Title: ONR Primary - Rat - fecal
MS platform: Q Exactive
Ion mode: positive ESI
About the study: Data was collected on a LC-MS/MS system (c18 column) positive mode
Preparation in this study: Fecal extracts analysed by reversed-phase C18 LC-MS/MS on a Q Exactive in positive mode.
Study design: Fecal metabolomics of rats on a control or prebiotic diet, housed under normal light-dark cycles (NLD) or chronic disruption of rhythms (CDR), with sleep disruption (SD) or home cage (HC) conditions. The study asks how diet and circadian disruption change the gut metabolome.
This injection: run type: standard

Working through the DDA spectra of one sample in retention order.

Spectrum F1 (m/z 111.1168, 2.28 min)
strong (>30%): 69.0703 [C5H9+]
medium (5-30%): 55.0548 [C4H7+] 70.9422 87.0043 88.9524
-> Ion formula C8H15+; adduct and structure open.

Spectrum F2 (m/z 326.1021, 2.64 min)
strong (>30%): 282.0759 [C16H12NO4+] 326.1022 [C18H16NO5+ precursor]
medium (5-30%): 96.8624 153.1137 210.0538 [C13H8NO2+] 268.0616 [C15H10NO4+] 310.3000 313.7085
-> Ion formula C18H16NO5+; adduct and structure open.

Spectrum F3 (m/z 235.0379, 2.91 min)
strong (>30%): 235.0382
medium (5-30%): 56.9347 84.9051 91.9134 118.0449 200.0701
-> No confident match or formula.
